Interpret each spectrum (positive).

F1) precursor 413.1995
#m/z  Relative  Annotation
333.2423  100  C21H33O3+ (loss of SO3)
315.2316  26  C21H31O2+ (loss of H2O4S)
297.2210  61
279.2106  27
271.2053  40  C19H27O+
253.1950  21  C19H25+
201.1633  42  C15H21+
173.1319  14  C13H17+
109.0642  48  C7H9O+
97.0642  73  C6H9O+
ID: Likely formula C21H32O6S ([M+H]+, ion C21H33O6S+). Likely class: Steroids and steroid derivatives. RT 562 s.

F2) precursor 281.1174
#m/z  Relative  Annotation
266.0948  12
249.0911  20  C17H13O2+ (loss of CH4O)
231.0807  18  C17H11O+ (loss of CH6O2)
221.0960  100  C16H13O+ (loss of C2H4O2)
206.0726  22  C15H10O+•
203.0855  37  C16H11+ (loss of C2H6O3)
202.0777  14  C16H10+•
193.1007  15  C15H13+ (loss of C3H4O3)
178.0774  10
107.0487  30  C7H7O+
ID: Ion formula C18H17O3+; adduct and structure open. RT 562 s.

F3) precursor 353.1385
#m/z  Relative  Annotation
321.1118  42  C20H17O4+ (loss of CH4O)
306.0883  40  C19H14O4+•
293.1169  40  C19H17O3+ (loss of C2H4O2)
289.0854  92  C19H13O3+ (loss of C2H8O2)
278.0933  36  C18H14O3+•
261.0907  100  C18H13O2+ (loss of C3H8O3)
233.0957  53  C17H13O+
199.0750  35  C13H11O2+
191.0699  66  C11H11O3+
167.0700  84  C9H11O3+
ID: Ion formula C21H21O5+; adduct and structure open. RT 562 s.

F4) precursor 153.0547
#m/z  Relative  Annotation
153.0543  93  C8H9O3+ precursor
125.0592  100  C7H9O2+ (loss of CO)
111.0441  7  C6H7O2+ (loss of C2H2O)
110.0357  33  C6H6O2+•
97.0643  22  C6H9O+ (loss of C2O2)
97.0281  7
95.0487  11
94.0406  5
93.0331  22  C6H5O+ (loss of C2H4O2)
82.0410  23
ID: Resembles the [M+H]+ spectrum of Penicillic acid (C=C(C)C(=O)C(=CC(=O)O)OC, m/z 171.0652); the precursor differs by -H2O. Ion formula C8H9O3+. The formula is firmer than the structure. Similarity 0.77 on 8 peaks. RT 563 s.

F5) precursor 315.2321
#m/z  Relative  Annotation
271.2052  15  C19H27O+ (loss of C2H4O)
173.1322  11  C13H17+
159.1166  12  C12H15+
147.1163  11  C11H15+
145.1006  13  C11H13+
123.0800  18  C8H11O+
109.0643  75  C7H9O+
107.0488  8  C7H7O+
97.0643  100  C6H9O+
95.0852  11  C7H11+
ID: Ion formula C21H31O2+; adduct and structure open. Likely class: Steroids and steroid derivatives. Co-elutes with F1, which gives this ion as a fragment: possibly formed in the source. RT 563 s.

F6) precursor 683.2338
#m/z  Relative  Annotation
323.1285  8
311.1284  9
291.1022  11
279.1021  13
251.1069  12  C17H15O2+
187.0753  5  C12H11O2+
181.0494  100  C9H9O4+
175.0752  12  C11H11O2+
161.0594  7  C10H9O2+
137.0593  25  C8H9O2+
ID: Ion formula C35H39O14+; adduct and structure open. RT 563 s.

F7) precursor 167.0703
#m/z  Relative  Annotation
167.0698  56  C9H11O3+ precursor
152.0470  8
151.0387  23  C8H7O3+ (loss of CH4)
134.0355  9
124.0515  21  C7H8O2+•
123.0436  100  C7H7O2+ (loss of C2H4O)
122.0357  18  C7H6O2+•
106.0408  18  C7H6O+•
105.0331  7  C7H5O+ (loss of C2H6O2)
95.0487  16  C6H7O+ (loss of C3H4O2)
ID: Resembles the [M+H]+ spectrum of 4-Allylpyrocatechol (C=CCc1ccc(O)c(O)c1, m/z 151.0754); the precursor differs by +O. So [M+H]+ of C9H10O3. Likely change: an extra oxygen (hydroxylated or oxidized form). Treat the relationship as a lead only. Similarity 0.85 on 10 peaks. Co-elutes with F3, which gives this ion as a fragment: possibly formed in the source. RT 564 s.

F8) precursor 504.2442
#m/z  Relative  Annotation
289.1432  44
261.1483  100  C16H21O3+
251.0912  13  C13H15O5+
247.1325  10  C15H19O3+
243.1377  15  C16H19O2+
233.0807  11  C13H13O4+
229.1219  14  C15H17O2+
223.0962  11  C12H15O4+
205.0855  12  C12H13O3+
201.1271  8  C14H17O+
ID: Likely formula C23H34O11 ([M+NH4]+, ion C23H38NO11+). RT 564 s.

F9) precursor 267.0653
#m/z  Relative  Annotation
267.0650  67  C16H11O4+ precursor
239.0700  100  C15H11O3+ (loss of CO)
223.0752  4  C15H11O2+ (loss of CO2)
211.0752  19  C14H11O2+ (loss of C2O2)
193.0644  6  C14H9O+ (loss of C2H2O3)
183.0801  14  C13H11O+ (loss of C3O3)
165.0696  21
155.0854  5
153.0695  3  C12H9+
121.0280  7  C7H5O2+
ID: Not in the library, but it fragments like 1,5-dihydroxyanthraquinone (O=C1c2cccc(O)c2C(=O)c2cccc(O)c21) offset by +26.0157 = +C2H2. Formula C16H10O4, [M+H]+. Treat the relationship as a lead only. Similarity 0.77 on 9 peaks. RT 565 s.

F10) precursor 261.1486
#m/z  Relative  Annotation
233.1175  16  C14H17O3+ (loss of C2H4)
201.1270  100  C14H17O+ (loss of C2H4O2)
186.1032  33  C13H14O+•
183.1164  26  C14H15+ (loss of C2H6O3)
173.0955  35  C12H13O+ (loss of C4H8O2)
172.0882  16  C12H12O+•
168.0929  25  C13H12+•
159.0800  30  C11H11O+
155.0853  19  C12H11+
145.1006  16  C11H13+
ID: Ion formula C16H21O3+; adduct and structure open. May be an in-source fragment of F8. RT 565 s.

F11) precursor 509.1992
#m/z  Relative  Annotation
509.1983  17  C23H34NaO11+ precursor
436.1713  22  C22H28O9+•
347.1463  100  C17H24NaO6+
329.1356  44  C17H22NaO5+
291.0847  3
285.1464  9
274.1167  17  C14H19NaO4+•
261.1103  5
260.1014  3
203.0532  4
ID: Likely formula C23H34O11 ([M+Na]+, ion C23H34NaO11+). RT 565 s.

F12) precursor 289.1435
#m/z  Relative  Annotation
229.1230  58
219.1386  11
214.0997  12
211.1121  7  C15H15O+ (loss of C2H6O3)
201.1277  50  C14H17O+ (loss of C3H4O3)
173.0961  12  C12H13O+
153.0546  100  C8H9O3+
153.0183  22  C7H5O4+
149.0596  14  C9H9O2+
121.0282  30  C7H5O2+
ID: Ion formula C17H21O4+; adduct and structure open. RT 567 s.

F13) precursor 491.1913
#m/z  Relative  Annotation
313.1433  9  C19H21O4+
285.1118  20  C17H17O4+
281.1172  17  C18H17O3+
253.1220  100  C17H17O2+
249.0908  16  C17H13O2+
221.0957  18  C16H13O+
189.0905  41  C12H13O2+
157.0646  9  C11H9O+
151.0748  38  C9H11O2+
137.0591  27  C8H9O2+
ID: Ion formula probably C25H31O10+. RT 567 s.

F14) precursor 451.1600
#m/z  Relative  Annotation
163.0387  3
153.0546  100  C8H9O3+
153.0183  3
149.0597  28  C9H9O2+
141.0546  5  C7H9O3+
121.0283  4  C7H5O2+
ID: Ion formula C22H27O10+; adduct and structure open. Likely class: Flavonoids. RT 567 s.

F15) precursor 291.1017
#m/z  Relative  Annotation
291.1012  48  C19H15O3+ precursor
276.0779  66  C18H12O3+•
263.1071  24
260.0829  52  C18H12O2+•
259.0751  77  C18H11O2+ (loss of CH4O)
248.0827  69  C17H12O2+•
232.0887  24
231.0800  100  C17H11O+ (loss of C2H4O2)
220.0878  19  C16H12O+•
203.0854  54  C16H11+ (loss of C3H4O3)
ID: Ion formula C19H15O3+; adduct and structure open. RT 568 s.

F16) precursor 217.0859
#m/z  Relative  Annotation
199.0755  19  C13H11O2+ (loss of H2O)
187.0753  40  C12H11O2+ (loss of CH2O)
184.0523  13  C12H8O2+•
172.0518  100  C11H8O2+•
161.0958  12  C11H13O+ (loss of C2O2)
159.0802  59  C11H11O+ (loss of C2H2O2)
156.0566  14  C11H8O+•
144.0567  21  C10H8O+•
129.0695  29  C10H9+ (loss of C3H4O3)
128.0617  17  C10H8+•
ID: Ion formula C13H13O3+; adduct and structure open. May be an in-source fragment. RT 568 s.

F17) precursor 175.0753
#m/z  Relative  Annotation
160.0515  40  C10H8O2+•
147.0799  21  C10H11O+ (loss of CO)
132.0565  100  C9H8O+•
131.0486  21  C9H7O+ (loss of C2H4O)
128.0615  19  C10H8+•
119.0849  17  C9H11+ (loss of C2O2)
117.0694  22  C9H9+ (loss of C2H2O2)
115.0537  73  C9H7+ (loss of C2H4O2)
104.0616  43  C8H8+•
91.0537  32  C7H7+ (loss of C4H4O2)
ID: Ion formula C11H11O2+; adduct and structure open. RT 569 s.

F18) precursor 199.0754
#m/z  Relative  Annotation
199.0750  32  C13H11O2+ precursor
184.0515  100  C12H8O2+•
171.0805  6  C12H11O+ (loss of CO)
169.0647  4
168.0568  5
156.0567  39  C11H8O+•
141.0697  8  C11H9+ (loss of C2H2O2)
140.0468  8
128.0616  33  C10H8+•
115.0537  10  C9H7+ (loss of C4H4O2)
ID: Ion formula C13H11O2+; adduct and structure open. RT 569 s.

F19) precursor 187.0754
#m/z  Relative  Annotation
187.0756  25  C12H11O2+ precursor
172.0519  15  C11H8O2+•
159.0803  100  C11H11O+ (loss of CO)
156.0568  16  C11H8O+•
145.0644  15  C10H9O+ (loss of C2H2O)
144.0568  74  C10H8O+•
129.0695  32  C10H9+ (loss of C2H2O2)
128.0618  35  C10H8+•
116.0617  29  C9H8+•
91.0538  15  C7H7+ (loss of C5H4O2)
ID: Ion formula C12H11O2+; adduct and structure open. RT 569 s.

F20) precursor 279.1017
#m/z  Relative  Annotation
279.1019  6  C18H15O3+ precursor
264.0778  6
251.1066  100  C17H15O2+ (loss of CO)
247.0752  15  C17H11O2+ (loss of CH4O)
236.0829  16  C16H12O2+•
220.0879  7
219.0803  54  C16H11O+ (loss of C2H4O2)
218.0725  12  C16H10O+•
191.0854  39  C15H11+ (loss of C3H4O3)
190.0775  10
ID: Ion formula C18H15O3+; adduct and structure open. RT 570 s.

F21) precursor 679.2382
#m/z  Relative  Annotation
323.1278  10  C20H19O4+
311.1287  12
291.1030  11
279.1006  11  C18H15O3+
269.0809  18  C16H13O4+
251.1055  12  C17H15O2+
177.0542  100  C10H9O3+
175.0748  18  C11H11O2+
145.0280  31  C9H5O2+
137.0592  30  C8H9O2+
ID: Ion formula C36H39O13+; adduct and structure open. RT 572 s.

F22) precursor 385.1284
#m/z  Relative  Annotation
353.1046  8
307.0957  7  C19H15O4+ (loss of C2H6O3)
303.0643  5  C19H11O4+ (loss of C2H10O3)
293.0807  13  C18H13O4+ (loss of C3H8O3)
231.0640  5  C13H11O4+
201.0543  100  C12H9O3+
201.0340  8
186.0319  6
173.0597  6  C11H9O2+
167.0701  7  C9H11O3+
ID: Likely formula C21H20O7 ([M+H]+, ion C21H21O7+). RT 572 s.

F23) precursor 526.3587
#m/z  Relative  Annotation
526.3591  12  C25H52NO10+ precursor
508.3488  4
388.3020  2
364.3055  100  C19H42NO5+
346.2950  96  C19H40NO4+
328.2844  39  C19H38NO3+
310.2744  5
127.0389  2
104.0705  3
85.0280  4
ID: Ion formula C25H52NO10+; adduct and structure open. Likely class: Fatty Acyls. RT 573 s.

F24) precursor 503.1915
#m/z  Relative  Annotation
323.1277  23  C20H19O4+
311.1281  19
291.1013  39  C19H15O3+
279.1017  27  C18H15O3+
255.0649  55  C15H11O4+
251.1065  42  C17H15O2+
199.0749  21  C13H11O2+
175.0748  55  C11H11O2+
161.0593  20  C10H9O2+
137.0592  100  C8H9O2+
ID: Ion formula C26H31O10+; adduct and structure open. RT 574 s.

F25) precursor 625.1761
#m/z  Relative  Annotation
331.0809  100  C17H15O7+
301.0710  8
257.0711  19
256.0678  27
255.0646  30  C15H11O4+
82.9875  2
ID: Ion formula C28H33O16+; adduct and structure open. RT 574 s.

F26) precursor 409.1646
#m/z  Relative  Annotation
409.1645  48  C24H25O6+ precursor
391.1537  100  C24H23O5+ (loss of H2O)
391.0955  4
373.1428  6  C24H21O4+ (loss of 2 H2O)
363.1579  4  C23H23O4+ (loss of CH2O2)
279.0674  6
271.1321  16  C17H19O3+
268.0709  4
267.0646  69  C16H11O4+
255.0646  7  C15H11O4+
ID: Ion formula C24H25O6+; adduct and structure open. RT 575 s.

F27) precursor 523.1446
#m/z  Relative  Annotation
461.1799  6
443.7439  3
289.0512  5
275.0918  12
269.0807  8  C16H13O4+
257.0809  13  C15H13O4+
151.0395  4  C8H7O3+
149.0593  62  C9H9O2+
139.0386  100  C7H7O3+
127.0385  3
ID: Likely formula C24H26O13 ([M+H]+, ion C24H27O13+). Likely class: Flavonoids. RT 575 s.
Chance of each structure for C24H26O13 [M+H]+: O=C(O)CC(=O)OCC1OC(Oc2cc(O)c3c(c2)OC(c2ccc(O)cc2)C(O)C3)C(O)C(O)C1O (in silico), p=0.13; O=C(O)CC(=O)OCC1OC(OC2Cc3c(O)cc(O)cc3OC2c2ccc(O)cc2)C(O)C(O)C1O (in silico), p=0.04; none of these, p=0.83

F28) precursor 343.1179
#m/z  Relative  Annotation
293.0807  46  C18H13O4+ (loss of CH6O2)
292.0730  52  C18H12O4+•
265.0861  100  C17H13O3+ (loss of C2H6O3)
250.0624  38  C16H10O3+•
237.0906  47  C16H13O2+
233.0598  55  C16H9O2+
205.0645  33  C15H9O+
201.0542  43  C12H9O3+
181.0492  68  C9H9O4+
137.0593  44  C8H9O2+
ID: Likely formula C19H18O6 ([M+H]+, ion C19H19O6+). RT 577 s.
Chance of each structure for C19H18O6 [M+H]+: Decarboxylated 8,5'-diferulic acid, COc1cc(C=Cc2cc(C=CC(=O)O)cc(OC)c2O)ccc1O, p=0.14; COc1cc(C=Cc2cc(O)c(OC)cc2C=CC(=O)O)ccc1O, p=0.08; none of these, p=0.78

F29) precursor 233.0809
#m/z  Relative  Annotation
187.0750  48  C12H11O2+ (loss of CH2O2)
175.0749  50  C11H11O2+ (loss of C2H2O2)
174.0672  100  C11H10O2+•
172.0515  13  C11H8O2+•
160.0512  21  C10H8O2+•
158.0723  20  C11H10O+•
157.0643  26  C11H9O+ (loss of C2H4O3)
131.0854  12  C10H11+
129.0694  62  C10H9+
128.0614  24  C10H8+•
ID: Likely formula C13H12O4 ([M+H]+, ion C13H13O4+). RT 577 s.

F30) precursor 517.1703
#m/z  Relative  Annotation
337.1064  5  C20H17O5+
325.1062  5  C19H17O5+
307.0963  4
305.0806  10  C19H13O4+
277.0863  4
269.0807  100  C16H13O4+
269.0475  4
201.0543  38  C12H9O3+
177.0544  5  C10H9O3+
137.0591  4  C8H9O2+
ID: Ion formula C26H29O11+; adduct and structure open. RT 577 s.

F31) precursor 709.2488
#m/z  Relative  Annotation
323.1275  6  C20H19O4+
311.1277  9  C19H19O4+
291.1013  10  C19H15O3+
279.1017  10  C18H15O3+
251.1067  10  C17H15O2+
207.0652  100  C11H11O4+
175.0754  10  C11H11O2+
175.0390  53  C10H7O3+
147.0440  10  C9H7O2+
137.0597  18  C8H9O2+
ID: Ion formula C37H41O14+; adduct and structure open. Likely class: 2-arylbenzofuran flavonoids. RT 577 s.

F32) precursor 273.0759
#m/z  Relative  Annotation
273.0764  3  C15H13O5+ precursor
197.0597  2
195.0288  100  C9H7O5+ (loss of C6H6)
137.0230  35  C7H5O3+
105.0331  24  C7H5O+
95.0487  3
ID: Likely formula C15H12O5 ([M+H]+, ion C15H13O5+). Likely class: Benzene and substituted derivatives. RT 583 s.
Chance of each structure for C15H12O5 [M+H]+: 2-(4-benzoyl-3-hydroxyphenoxy)acetic acid, O=C(O)COc1ccc(C(=O)c2ccccc2)c(O)c1 (in silico), p=0.18; 1-(2-benzoyl-3,5-dihydroxyphenyl)-2-hydroxyethanone, O=C(CO)c1cc(O)cc(O)c1C(=O)c1ccccc1, p=0.11; none of these, p=0.71

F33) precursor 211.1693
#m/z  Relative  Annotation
151.1115  15  C10H15O+ (loss of C3H8O)
135.1164  46  C10H15+ (loss of C3H8O2)
133.1007  19  C10H13+ (loss of C3H10O2)
123.0800  16  C8H11O+ (loss of C5H12O)
119.0851  23
109.1007  100  C8H13+
107.0851  37  C8H11+
95.0851  39  C7H11+
93.0694  15  C7H9+
81.0695  27  C6H9+
ID: Ion formula C13H23O2+; adduct and structure open. RT 583 s.

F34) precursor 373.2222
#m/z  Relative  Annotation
201.0546  22  C12H9O3+
193.1586  54  C13H21O+
175.1481  58  C13H19+
151.1480  17  C11H19+
137.0959  20  C9H13O+
135.1166  100  C10H15+
133.1010  21  C10H13+
119.0853  28  C9H11+
109.1009  73  C8H13+
95.0853  18  C7H11+
ID: Likely formula C19H32O7 ([M+H]+, ion C19H33O7+). Likely class: Fatty Acyls. RT 583 s.

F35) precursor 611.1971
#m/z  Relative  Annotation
315.0863  8  C17H15O6+
303.0864  100  C16H15O6+
263.0550  17  C13H11O6+
261.0393  7  C13H9O6+
245.0443  9  C13H9O5+
219.0285  18  C11H7O5+
195.0285  30  C9H7O5+
177.0544  18  C10H9O3+
153.0180  11  C7H5O4+
85.0280  9  C4H5O2+
ID: [M+H]+ of C28H34O15: Neohesperidin, COc1ccc(C2CC(=O)c3c(O)cc(OC4OC(CO)C(O)C(O)C4OC4OC(C)C(O)C(O)C4O)cc3O2)cc1O, or an isomer much like it. Likely class: Flavonoids. RT 586 s.
Chance of each structure for C28H34O15 [M+H]+: Hesperidin, COc1ccc(C2CC(=O)c3c(O)cc(OC4OC(COC5OC(C)C(O)C(O)C5O)C(O)C(O)C4O)cc3O2)cc1O, p=0.30; Neohesperidin, COc1ccc(C2CC(=O)c3c(O)cc(OC4OC(CO)C(O)C(O)C4OC4OC(C)C(O)C(O)C4O)cc3O2)cc1O, p=0.15; none of these, p=0.55

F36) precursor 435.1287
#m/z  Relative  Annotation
315.0869  15
285.0598  9  C12H13O8+
249.0395  41  C12H9O6+
237.0389  24  C11H9O6+
231.0287  11  C12H7O5+
195.0284  100  C9H7O5+
193.0130  11  C9H5O5+
183.0288  33  C8H7O5+
177.0546  15  C10H9O3+
165.0179  29  C8H5O4+
ID: Likely formula C21H22O10 ([M+H]+, ion C21H23O10+). RT 588 s.

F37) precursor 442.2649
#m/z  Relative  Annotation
260.7794  3
147.0645  13  C6H11O4+
145.0496  8  C6H9O4+
129.0542  54  C6H9O3+
127.0383  10  C6H7O3+
111.0440  6  C6H7O2+
97.0275  3
85.0280  100  C4H5O2+
83.0487  9  C5H7O+
ID: Likely formula C19H36O10 ([M+NH4]+, ion C19H40NO10+). Likely class: Fatty Acyls. RT 589 s.

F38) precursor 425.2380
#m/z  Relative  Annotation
381.1513  19
339.1425  14
145.0497  13  C6H9O4+
129.0543  26  C6H9O3+
127.0386  15  C6H7O3+
115.1118  6  C7H15O+
111.0437  7  C6H7O2+
97.0282  11  C5H5O2+
85.0280  100  C4H5O2+
83.0486  8  C5H7O+
ID: Likely formula C19H36O10 ([M+H]+, ion C19H37O10+). Likely class: Fatty Acyls. RT 589 s.

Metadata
Source: Sorghum bicolor
Instrument: Orbitrap Fusion
Preparation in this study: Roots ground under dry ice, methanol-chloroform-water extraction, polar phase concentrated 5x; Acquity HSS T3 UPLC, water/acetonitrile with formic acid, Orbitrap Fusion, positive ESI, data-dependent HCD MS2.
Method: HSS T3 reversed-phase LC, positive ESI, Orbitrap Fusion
Material: root
Strain: accession PI56
Dataset: Sorghum Root Metabolomics
MassIVE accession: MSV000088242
